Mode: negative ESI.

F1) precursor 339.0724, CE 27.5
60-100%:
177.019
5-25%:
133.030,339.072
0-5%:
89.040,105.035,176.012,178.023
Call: Neutral losses: C6H10O5 (an anhydrohexose) to 177.019. [M-H]-, C15H16O9, C1(Oc2cc3ccc(=O)oc3cc2O)OC(CO)C(O)C(O)C1O, Esculin [level 2] Alternative with the same formula: Cichoriin (O=c1ccc2cc(O)c(OC3OC(CO)C(O)C(O)C3O)cc2o1). Class: Phenylpropanoids and polyketides > Coumarins and derivatives. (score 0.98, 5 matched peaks).

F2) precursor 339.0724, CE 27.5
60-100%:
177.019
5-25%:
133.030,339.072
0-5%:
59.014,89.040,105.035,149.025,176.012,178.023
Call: Main product ions: 177.019 C9H5O4-, 133.030 C8H5O2-. Putatively Esculin (C15H16O9, [M-H]-): O=c1ccc2cc(OC3OC(CO)C(O)C(O)C3O)c(O)cc2o1 Could also be Cichoriin (O=c1ccc2cc(O)c(OC3OC(CO)C(O)C(O)C3O)cc2o1). Compound class: Coumarins and derivatives. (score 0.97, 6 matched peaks).

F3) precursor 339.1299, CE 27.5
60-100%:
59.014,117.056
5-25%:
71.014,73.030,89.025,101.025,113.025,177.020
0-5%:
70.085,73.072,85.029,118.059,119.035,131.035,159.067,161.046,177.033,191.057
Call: Fragment formulas: 177.020 C9H5O4-, 117.056 C5H9O3-, 113.025 C5H5O3-, 59.014 C2H3O2-. The ion is C13H23O10-. Confidence 0.93.

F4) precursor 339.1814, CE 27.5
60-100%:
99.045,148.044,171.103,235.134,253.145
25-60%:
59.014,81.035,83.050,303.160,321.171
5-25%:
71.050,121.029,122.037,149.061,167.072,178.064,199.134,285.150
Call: Peaks explained: 253.145 C14H21O4-, 235.134 C14H19O3-, 171.103 C9H15O3-, 99.045 C5H7O2-. Likely formula C18H28O6 ([M-H]-, ion C18H27O6-). Confidence 0.97.

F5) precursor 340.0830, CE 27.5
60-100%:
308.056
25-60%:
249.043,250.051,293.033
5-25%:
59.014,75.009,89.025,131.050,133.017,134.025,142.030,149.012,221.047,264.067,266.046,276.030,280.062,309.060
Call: Main product ions: 308.056 C17H10NO5-, 250.051 C15H8NO3-. Likely formula C18H15NO6 ([M-H]-, ion C18H14NO6-). Confidence 0.79.
Structure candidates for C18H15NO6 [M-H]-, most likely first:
  COC(=O)c1ccccc1NCc1cc(=O)oc2cc(O)c(O)cc12 (0.20)
  trimethyl 9H-carbazole-1,2,4-tricarboxylate, COC(=O)c1cc(C(=O)OC)c2c([nH]c3ccccc32)c1C(=O)OC (0.12)
  trimethyl 9H-carbazole-1,2,3-tricarboxylate, COC(=O)c1cc2c([nH]c3ccccc32)c(C(=O)OC)c1C(=O)OC (0.05)
  COC=C1C(=O)N(c2cc(C(=O)OC)ccc2O)c2ccc(O)cc21 (in silico) (0.03)
  COC=C1C(=O)N(c2c(O)ccc(C(=O)OC)c2O)c2ccccc21 (in silico) (0.03)
  not listed (0.57)

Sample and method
Organism listed for the study: Clematis chinensis
Mass spectrometer: Q Exactive
Title: Reference metabolome of Clematis chinensis, several tissues, redundant spectra removed
